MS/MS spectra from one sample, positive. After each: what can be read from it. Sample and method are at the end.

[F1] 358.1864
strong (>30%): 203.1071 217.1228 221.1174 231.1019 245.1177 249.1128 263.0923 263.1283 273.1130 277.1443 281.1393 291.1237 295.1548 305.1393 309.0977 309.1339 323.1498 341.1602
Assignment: Ion C17H28NO7+, likely [M+NH4]+ of C17H24O7; structure open. Likely class: Prenol lipids. Retention 4.1 min.
Peaks: 341.1602: C17H25O7+; 323.1498: C17H23O6+; 309.1339: C16H21O6+; 305.1393: C17H21O5+; 295.1548: C16H23O5+; 291.1237: C16H19O5+; 281.1393: C15H21O5+; 277.1443: C16H21O4+; 273.1130: C16H17O4+; 263.1283: C15H19O4+; 263.0923: C14H15O5+; 249.1128: C14H17O4+; 245.1177: C15H17O3+; 231.1019: C14H15O3+; 221.1174: C13H17O3+; 217.1228: C14H17O2+

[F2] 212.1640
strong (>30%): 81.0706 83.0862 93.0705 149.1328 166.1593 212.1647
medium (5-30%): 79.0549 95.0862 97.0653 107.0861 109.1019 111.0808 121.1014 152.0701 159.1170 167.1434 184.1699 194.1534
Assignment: The ion is C12H22NO2+. Retention 4.1 min.
Peaks: 212.1647: C12H22NO2+ (precursor); 184.1699: C11H22NO+; 167.1434: C11H19O+; 166.1593: C11H20N+; 159.1170: C12H15+; 149.1328: C11H17+; 121.1014: C9H13+; 111.0808: C7H11O+; 109.1019: C8H13+; 107.0861: C8H11+; 97.0653: C6H9O+; 95.0862: C7H11+; 93.0705: C7H9+; 83.0862: C6H11+; 81.0706: C6H9+; 79.0549: C6H7+

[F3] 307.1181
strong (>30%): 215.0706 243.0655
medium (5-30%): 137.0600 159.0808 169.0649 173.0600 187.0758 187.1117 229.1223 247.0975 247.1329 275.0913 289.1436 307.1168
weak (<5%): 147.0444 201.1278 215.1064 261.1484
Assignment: The ion is C16H19O6+. Retention 4.1 min.
Peaks: 307.1168: C16H19O6+ (precursor); 275.0913: C15H15O5+; 247.0975: C14H15O4+; 243.0655: C14H11O4+; 229.1223: C15H17O2+; 215.1064: C14H15O2+; 215.0706: C13H11O3+; 201.1278: C14H17O+; 187.1117: C13H15O+; 187.0758: C12H11O2+; 173.0600: C11H9O2+; 169.0649: C12H9O+; 159.0808: C11H11O+; 147.0444: C9H7O2+; 137.0600: C8H9O2+

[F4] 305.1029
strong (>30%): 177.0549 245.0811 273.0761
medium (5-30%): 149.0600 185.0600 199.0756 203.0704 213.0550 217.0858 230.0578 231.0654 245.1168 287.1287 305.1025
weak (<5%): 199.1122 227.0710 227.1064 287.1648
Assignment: The ion is C16H17O6+. Retention 4.1 min.
Peaks: 305.1025: C16H17O6+ (precursor); 273.0761: C15H13O5+; 245.0811: C14H13O4+; 231.0654: C13H11O4+; 230.0578: C13H10O4+•; 227.1064: C15H15O2+; 227.0710: C14H11O3+; 217.0858: C13H13O3+; 213.0550: C13H9O3+; 203.0704: C12H11O3+; 199.1122: C14H15O+; 199.0756: C13H11O2+; 185.0600: C12H9O2+; 177.0549: C10H9O3+; 149.0600: C9H9O2+

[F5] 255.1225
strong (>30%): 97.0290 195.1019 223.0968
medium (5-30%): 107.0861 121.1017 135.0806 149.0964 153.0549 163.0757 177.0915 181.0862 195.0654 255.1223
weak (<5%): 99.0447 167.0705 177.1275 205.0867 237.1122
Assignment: The ion is C13H19O5+. Retention 4.1 min.
Peaks: 255.1223: C13H19O5+ (precursor); 237.1122: C13H17O4+; 223.0968: C12H15O4+; 195.1019: C11H15O3+; 195.0654: C10H11O4+; 181.0862: C10H13O3+; 177.0915: C11H13O2+; 167.0705: C9H11O3+; 163.0757: C10H11O2+; 153.0549: C8H9O3+; 149.0964: C10H13O+; 135.0806: C9H11O+; 121.1017: C9H13+; 107.0861: C8H11+; 99.0447: C5H7O2+; 97.0290: C5H5O2+

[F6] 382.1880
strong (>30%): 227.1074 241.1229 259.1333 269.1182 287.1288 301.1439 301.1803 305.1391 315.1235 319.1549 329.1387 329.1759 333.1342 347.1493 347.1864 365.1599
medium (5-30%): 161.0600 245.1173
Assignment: Ion C19H28NO7+, likely [M+NH4]+ of C19H24O7; structure open. Retention 4.1 min.
Peaks: 365.1599: C19H25O7+; 347.1493: C19H23O6+; 333.1342: C18H21O6+; 329.1387: C19H21O5+; 319.1549: C18H23O5+; 315.1235: C18H19O5+; 305.1391: C17H21O5+; 301.1439: C18H21O4+; 287.1288: C17H19O4+; 269.1182: C17H17O3+; 259.1333: C16H19O3+; 245.1173: C15H17O3+; 241.1229: C16H17O2+; 161.0600: C10H9O2+

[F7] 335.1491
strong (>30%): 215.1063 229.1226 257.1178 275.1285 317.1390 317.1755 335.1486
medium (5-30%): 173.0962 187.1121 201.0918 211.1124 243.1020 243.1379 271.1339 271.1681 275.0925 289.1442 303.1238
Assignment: The ion is C18H23O6+. Retention 4.2 min.
Peaks: 335.1486: C18H23O6+ (precursor); 317.1390: C18H21O5+; 303.1238: C17H19O5+; 289.1442: C17H21O4+; 275.1285: C16H19O4+; 275.0925: C15H15O5+; 271.1339: C17H19O3+; 257.1178: C16H17O3+; 243.1379: C16H19O2+; 243.1020: C15H15O3+; 229.1226: C15H17O2+; 211.1124: C15H15O+; 201.0918: C13H13O2+; 187.1121: C13H15O+; 173.0962: C12H13O+

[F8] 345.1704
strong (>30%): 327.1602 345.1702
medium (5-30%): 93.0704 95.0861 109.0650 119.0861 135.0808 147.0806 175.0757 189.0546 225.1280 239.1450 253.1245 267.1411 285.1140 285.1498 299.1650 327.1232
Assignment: The ion is C20H25O5+. Retention 4.2 min.
Peaks: 345.1702: C20H25O5+ (precursor); 327.1602: C20H23O4+; 299.1650: C19H23O3+; 285.1498: C18H21O3+; 285.1140: C17H17O4+; 253.1245: C17H17O2+; 239.1450: C17H19O+; 225.1280: C16H17O+; 189.0546: C11H9O3+; 175.0757: C11H11O2+; 147.0806: C10H11O+; 135.0808: C9H11O+; 119.0861: C9H11+; 109.0650: C7H9O+; 95.0861: C7H11+; 93.0704: C7H9+

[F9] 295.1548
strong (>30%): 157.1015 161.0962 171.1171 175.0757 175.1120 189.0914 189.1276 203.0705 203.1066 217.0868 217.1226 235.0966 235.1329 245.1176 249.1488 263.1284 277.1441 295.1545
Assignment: Ion C16H23O5+, likely [M+H]+ of C16H22O5; structure open. Retention 4.2 min.
Peaks: 295.1545: C16H23O5+ (precursor); 277.1441: C16H21O4+; 263.1284: C15H19O4+; 249.1488: C15H21O3+; 245.1176: C15H17O3+; 235.1329: C14H19O3+; 235.0966: C13H15O4+; 217.1226: C14H17O2+; 217.0868: C13H13O3+; 203.1066: C13H15O2+; 189.1276: C13H17O+; 189.0914: C12H13O2+; 175.1120: C12H15O+; 175.0757: C11H11O2+; 171.1171: C13H15+; 161.0962: C11H13O+; 157.1015: C12H13+

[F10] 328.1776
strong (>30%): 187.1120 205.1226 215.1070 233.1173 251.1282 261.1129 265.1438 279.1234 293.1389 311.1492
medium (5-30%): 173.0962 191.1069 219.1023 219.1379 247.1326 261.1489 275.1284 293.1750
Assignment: Ion C16H26NO6+, likely [M+NH4]+ of C16H22O6; structure open. Retention 4.2 min.
Peaks: 311.1492: C16H23O6+; 293.1389: C16H21O5+; 279.1234: C15H19O5+; 275.1284: C16H19O4+; 265.1438: C15H21O4+; 261.1129: C15H17O4+; 251.1282: C14H19O4+; 247.1326: C15H19O3+; 233.1173: C14H17O3+; 219.1379: C14H19O2+; 219.1023: C13H15O3+; 215.1070: C14H15O2+; 205.1226: C13H17O2+; 191.1069: C12H15O2+; 187.1120: C13H15O+; 173.0962: C12H13O+

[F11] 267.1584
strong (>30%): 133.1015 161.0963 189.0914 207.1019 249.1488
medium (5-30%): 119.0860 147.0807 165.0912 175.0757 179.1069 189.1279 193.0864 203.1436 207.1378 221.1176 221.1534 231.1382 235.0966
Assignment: The ion is C15H23O4+. Retention 4.2 min.
Peaks: 249.1488: C15H21O3+; 231.1382: C15H19O2+; 221.1534: C14H21O2+; 221.1176: C13H17O3+; 207.1378: C13H19O2+; 207.1019: C12H15O3+; 203.1436: C14H19O+; 193.0864: C11H13O3+; 189.1279: C13H17O+; 189.0914: C12H13O2+; 179.1069: C11H15O2+; 165.0912: C10H13O2+; 161.0963: C11H13O+; 147.0807: C10H11O+; 133.1015: C10H13+; 119.0860: C9H11+

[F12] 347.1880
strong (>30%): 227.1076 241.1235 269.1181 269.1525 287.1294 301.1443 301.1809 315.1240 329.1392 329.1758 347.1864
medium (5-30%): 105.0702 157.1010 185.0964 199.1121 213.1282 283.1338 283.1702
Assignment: The ion is C20H27O5+. Retention 4.3 min.
Peaks: 347.1864: C20H27O5+ (precursor); 329.1758: C20H25O4+; 301.1809: C19H25O3+; 301.1443: C18H21O4+; 287.1294: C17H19O4+; 283.1702: C19H23O2+; 283.1338: C18H19O3+; 269.1181: C17H17O3+; 241.1235: C16H17O2+; 227.1076: C15H15O2+; 213.1282: C15H17O+; 199.1121: C14H15O+; 185.0964: C13H13O+; 157.1010: C12H13+; 105.0702: C8H9+

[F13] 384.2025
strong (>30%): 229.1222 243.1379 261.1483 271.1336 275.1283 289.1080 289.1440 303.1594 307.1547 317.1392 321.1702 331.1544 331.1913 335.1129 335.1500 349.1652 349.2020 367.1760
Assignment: Ion C19H30NO7+, likely [M+NH4]+ of C19H26O7; structure open. Retention 4.3 min.
Peaks: 367.1760: C19H27O7+; 349.1652: C19H25O6+; 335.1500: C18H23O6+; 331.1544: C19H23O5+; 321.1702: C18H25O5+; 317.1392: C18H21O5+; 307.1547: C17H23O5+; 303.1594: C18H23O4+; 289.1440: C17H21O4+; 289.1080: C16H17O5+; 275.1283: C16H19O4+; 271.1336: C17H19O3+; 261.1483: C16H21O3+; 243.1379: C16H19O2+

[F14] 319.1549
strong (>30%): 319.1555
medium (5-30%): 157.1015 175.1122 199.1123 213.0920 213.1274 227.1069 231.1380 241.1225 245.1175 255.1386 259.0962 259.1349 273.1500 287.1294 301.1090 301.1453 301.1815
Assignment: The ion is C18H23O5+. Retention 4.3 min.
Peaks: 319.1555: C18H23O5+ (precursor); 301.1453: C18H21O4+; 287.1294: C17H19O4+; 273.1500: C17H21O3+; 259.1349: C16H19O3+; 259.0962: C15H15O4+; 255.1386: C17H19O2+; 245.1175: C15H17O3+; 241.1225: C16H17O2+; 231.1380: C15H19O2+; 227.1069: C15H15O2+; 213.1274: C15H17O+; 213.0920: C14H13O2+; 199.1123: C14H15O+; 175.1122: C12H15O+; 157.1015: C12H13+

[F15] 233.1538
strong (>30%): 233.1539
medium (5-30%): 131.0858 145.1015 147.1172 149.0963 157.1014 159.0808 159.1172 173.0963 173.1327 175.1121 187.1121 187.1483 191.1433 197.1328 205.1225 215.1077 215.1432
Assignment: The ion is C15H21O2+. Retention 4.3 min.
Peaks: 233.1539: C15H21O2+ (precursor); 215.1432: C15H19O+; 205.1225: C13H17O2+; 197.1328: C15H17+; 191.1433: C13H19O+; 187.1483: C14H19+; 187.1121: C13H15O+; 175.1121: C12H15O+; 173.1327: C13H17+; 173.0963: C12H13O+; 159.1172: C12H15+; 159.0808: C11H11O+; 157.1014: C12H13+; 149.0963: C10H13O+; 147.1172: C11H15+; 145.1015: C11H13+; 131.0858: C10H11+

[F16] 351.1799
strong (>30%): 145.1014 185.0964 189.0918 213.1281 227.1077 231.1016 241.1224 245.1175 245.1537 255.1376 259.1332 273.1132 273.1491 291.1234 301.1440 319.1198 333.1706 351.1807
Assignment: Ion C19H27O6+, likely [M+H]+ of C19H26O6; structure open. Retention 4.3 min.
Peaks: 351.1807: C19H27O6+ (precursor); 333.1706: C19H25O5+; 301.1440: C18H21O4+; 291.1234: C16H19O5+; 273.1491: C17H21O3+; 273.1132: C16H17O4+; 259.1332: C16H19O3+; 255.1376: C17H19O2+; 245.1537: C16H21O2+; 245.1175: C15H17O3+; 241.1224: C16H17O2+; 231.1016: C14H15O3+; 213.1281: C15H17O+; 189.0918: C12H13O2+; 185.0964: C13H13O+; 145.1014: C11H13+

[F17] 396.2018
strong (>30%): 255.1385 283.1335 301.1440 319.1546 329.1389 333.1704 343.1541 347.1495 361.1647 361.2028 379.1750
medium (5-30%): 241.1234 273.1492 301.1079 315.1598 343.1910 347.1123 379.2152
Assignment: Ion C20H30NO7+, likely [M+NH4]+ of C20H26O7; structure open. Retention 4.3 min.
Peaks: 379.1750: C20H27O7+; 361.1647: C20H25O6+; 347.1495: C19H23O6+; 343.1541: C20H23O5+; 333.1704: C19H25O5+; 329.1389: C19H21O5+; 319.1546: C18H23O5+; 315.1598: C19H23O4+; 301.1440: C18H21O4+; 301.1079: C17H17O5+; 283.1335: C18H19O3+; 273.1492: C17H21O3+; 255.1385: C17H19O2+

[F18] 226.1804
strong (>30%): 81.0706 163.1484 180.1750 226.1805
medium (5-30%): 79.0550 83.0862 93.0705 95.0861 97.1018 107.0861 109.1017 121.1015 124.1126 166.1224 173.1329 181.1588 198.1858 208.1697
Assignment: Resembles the [M+H-H2O]+ spectrum of Brassylic acid (O=C(O)CCCCCCCCCCCC(=O)O, m/z 227.1642); the precursor differs by +HN -O. 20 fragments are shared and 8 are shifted. Ion formula C13H24NO2+. The link is tentative. Retention 4.4 min.
Peaks: 226.1805: C13H24NO2+ (precursor); 208.1697: C13H22NO+; 181.1588: C12H21O+; 180.1750: C12H22N+; 173.1329: C13H17+; 163.1484: C12H19+; 124.1126: C8H14N+; 121.1015: C9H13+; 109.1017: C8H13+; 107.0861: C8H11+; 97.1018: C7H13+; 95.0861: C7H11+; 93.0705: C7H9+; 83.0862: C6H11+; 81.0706: C6H9+; 79.0550: C6H7+

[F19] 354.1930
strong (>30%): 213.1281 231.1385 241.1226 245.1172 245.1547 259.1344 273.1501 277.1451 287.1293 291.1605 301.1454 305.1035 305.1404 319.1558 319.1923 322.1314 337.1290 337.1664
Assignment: The ion is C18H28NO6+. Retention 4.4 min.
Peaks: 337.1664: C18H25O6+; 319.1558: C18H23O5+; 305.1404: C17H21O5+; 301.1454: C18H21O4+; 291.1605: C17H23O4+; 287.1293: C17H19O4+; 277.1451: C16H21O4+; 273.1501: C17H21O3+; 259.1344: C16H19O3+; 245.1547: C16H21O2+; 245.1172: C15H17O3+; 241.1226: C16H17O2+; 231.1385: C15H19O2+; 213.1281: C15H17O+

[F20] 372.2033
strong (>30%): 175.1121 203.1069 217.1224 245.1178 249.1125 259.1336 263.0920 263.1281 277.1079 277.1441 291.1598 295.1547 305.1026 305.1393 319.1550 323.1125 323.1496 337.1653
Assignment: Ion C18H30NO7+, likely [M+NH4]+ of C18H26O7; structure open. Likely class: Prenol lipids. Retention 4.4 min.
Peaks: 337.1653: C18H25O6+; 323.1496: C17H23O6+; 319.1550: C18H23O5+; 305.1393: C17H21O5+; 295.1547: C16H23O5+; 291.1598: C17H23O4+; 277.1441: C16H21O4+; 277.1079: C15H17O5+; 263.1281: C15H19O4+; 259.1336: C16H19O3+; 245.1178: C15H17O3+; 203.1069: C13H15O2+; 175.1121: C12H15O+

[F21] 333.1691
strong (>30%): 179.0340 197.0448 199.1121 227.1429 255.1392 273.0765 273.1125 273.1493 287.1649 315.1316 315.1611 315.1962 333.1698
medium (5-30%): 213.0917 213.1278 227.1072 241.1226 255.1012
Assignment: The ion is C19H25O5+. May be an in-source fragment. Retention 4.4 min.
Peaks: 333.1698: C19H25O5+ (precursor); 315.1611: C19H23O4+; 287.1649: C18H23O3+; 273.1493: C17H21O3+; 273.1125: C16H17O4+; 255.1392: C17H19O2+; 241.1226: C16H17O2+; 227.1429: C16H19O+; 227.1072: C15H15O2+; 213.1278: C15H17O+; 213.0917: C14H13O2+; 199.1121: C14H15O+; 197.0448: C9H9O5+; 179.0340: C9H7O4+

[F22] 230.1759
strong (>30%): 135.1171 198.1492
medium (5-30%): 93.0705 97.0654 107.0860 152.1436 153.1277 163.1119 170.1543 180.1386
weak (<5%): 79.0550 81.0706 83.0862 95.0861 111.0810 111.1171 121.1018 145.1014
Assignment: Ion C12H24NO3+, likely [M+H]+ of C12H23NO3; structure open. Likely class: Fatty Acyls. Retention 4.4 min.
Peaks: 198.1492: C11H20NO2+; 180.1386: C11H18NO+; 170.1543: C10H20NO+; 163.1119: C11H15O+; 153.1277: C10H17O+; 152.1436: C10H18N+; 135.1171: C10H15+; 121.1018: C9H13+; 107.0860: C8H11+; 97.0654: C6H9O+; 95.0861: C7H11+; 93.0705: C7H9+; 81.0706: C6H9+

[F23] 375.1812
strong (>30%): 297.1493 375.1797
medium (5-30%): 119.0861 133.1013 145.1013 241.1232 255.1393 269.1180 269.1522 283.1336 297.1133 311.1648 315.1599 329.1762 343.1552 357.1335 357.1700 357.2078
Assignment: The ion is C21H27O6+. Retention 4.5 min.
Peaks: 375.1797: C21H27O6+ (precursor); 357.1700: C21H25O5+; 343.1552: C20H23O5+; 329.1762: C20H25O4+; 315.1599: C19H23O4+; 311.1648: C20H23O3+; 297.1493: C19H21O3+; 297.1133: C18H17O4+; 283.1336: C18H19O3+; 269.1180: C17H17O3+; 255.1393: C17H19O2+; 241.1232: C16H17O2+; 145.1013: C11H13+; 133.1013: C10H13+; 119.0861: C9H11+

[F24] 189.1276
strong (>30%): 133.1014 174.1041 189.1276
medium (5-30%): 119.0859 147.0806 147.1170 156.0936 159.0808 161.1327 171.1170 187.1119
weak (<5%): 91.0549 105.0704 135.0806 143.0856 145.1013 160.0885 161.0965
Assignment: The ion is C13H17O+. Retention 4.5 min.
Peaks: 189.1276: C13H17O+ (precursor); 174.1041: C12H14O+•; 171.1170: C13H15+; 161.1327: C12H17+; 161.0965: C11H13O+; 159.0808: C11H11O+; 156.0936: C12H12+•; 147.1170: C11H15+; 147.0806: C10H11O+; 145.1013: C11H13+; 143.0856: C11H11+; 135.0806: C9H11O+; 133.1014: C10H13+; 119.0859: C9H11+; 105.0704: C8H9+; 91.0549: C7H7+

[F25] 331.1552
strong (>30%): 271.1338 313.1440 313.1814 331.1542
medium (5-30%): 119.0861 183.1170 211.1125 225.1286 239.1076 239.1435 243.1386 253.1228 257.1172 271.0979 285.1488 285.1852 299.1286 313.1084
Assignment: The ion is C19H23O5+. Retention 4.5 min.
Peaks: 331.1542: C19H23O5+ (precursor); 313.1440: C19H21O4+; 299.1286: C18H19O4+; 285.1488: C18H21O3+; 271.1338: C17H19O3+; 271.0979: C16H15O4+; 257.1172: C16H17O3+; 253.1228: C17H17O2+; 243.1386: C16H19O2+; 239.1435: C17H19O+; 239.1076: C16H15O2+; 225.1286: C16H17O+; 211.1125: C15H15O+; 183.1170: C14H15+; 119.0861: C9H11+

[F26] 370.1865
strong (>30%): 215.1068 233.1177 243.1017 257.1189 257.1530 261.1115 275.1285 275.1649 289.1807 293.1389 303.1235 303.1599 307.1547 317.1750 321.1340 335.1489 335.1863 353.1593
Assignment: Ion C18H28NO7+, likely [M+NH4]+ of C18H24O7; structure open. Retention 4.5 min.
Peaks: 353.1593: C18H25O7+; 335.1489: C18H23O6+; 321.1340: C17H21O6+; 307.1547: C17H23O5+; 303.1235: C17H19O5+; 293.1389: C16H21O5+; 275.1649: C17H23O3+; 275.1285: C16H19O4+; 257.1189: C16H17O3+; 243.1017: C15H15O3+; 233.1177: C14H17O3+

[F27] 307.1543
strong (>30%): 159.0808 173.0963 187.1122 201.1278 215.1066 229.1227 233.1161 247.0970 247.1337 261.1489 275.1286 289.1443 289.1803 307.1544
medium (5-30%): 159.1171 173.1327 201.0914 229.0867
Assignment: The ion is C17H23O5+. Retention 4.5 min.
Peaks: 307.1544: C17H23O5+ (precursor); 289.1443: C17H21O4+; 275.1286: C16H19O4+; 261.1489: C16H21O3+; 247.1337: C15H19O3+; 247.0970: C14H15O4+; 229.1227: C15H17O2+; 229.0867: C14H13O3+; 215.1066: C14H15O2+; 201.1278: C14H17O+; 201.0914: C13H13O2+; 187.1122: C13H15O+; 173.1327: C13H17+; 173.0963: C12H13O+; 159.1171: C12H15+; 159.0808: C11H11O+

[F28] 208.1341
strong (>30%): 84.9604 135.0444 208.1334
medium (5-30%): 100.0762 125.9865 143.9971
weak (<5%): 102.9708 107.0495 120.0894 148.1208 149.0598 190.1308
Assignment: The ion is C12H18NO2+. Likely class: Benzene and substituted derivatives. Retention 4.5 min.
Peaks: 208.1334: C12H18NO2+ (precursor); 149.0598: C9H9O2+; 135.0444: C8H7O2+; 100.0762: C5H10NO+

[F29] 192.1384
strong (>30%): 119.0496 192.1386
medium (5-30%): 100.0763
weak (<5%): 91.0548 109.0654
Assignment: [M+H]+ of C12H17NO: DEET, CCN(CC)C(=O)c1cccc(C)c1. Likely class: Benzene and substituted derivatives. Retention 4.5 min.
Peaks: 192.1386: C12H18NO+ (precursor); 119.0496: C8H7O+; 100.0763: C5H10NO+; 91.0548: C7H7+
Candidates for C12H17NO [M+H]+, with the chance of each: 0.94 DEET, CCN(CC)C(=O)c1cccc(C)c1; 0.06 other

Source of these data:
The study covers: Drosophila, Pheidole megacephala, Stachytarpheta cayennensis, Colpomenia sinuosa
Mass spectrometer: Q Exactive
This injection: latitude and longitude as deposited: 21.63 N, 158.04 W; method: C18 reverse phase, positive mode, Q Exactive; material: seawater dissolved organic matter; extract: methanol (100%)
Study: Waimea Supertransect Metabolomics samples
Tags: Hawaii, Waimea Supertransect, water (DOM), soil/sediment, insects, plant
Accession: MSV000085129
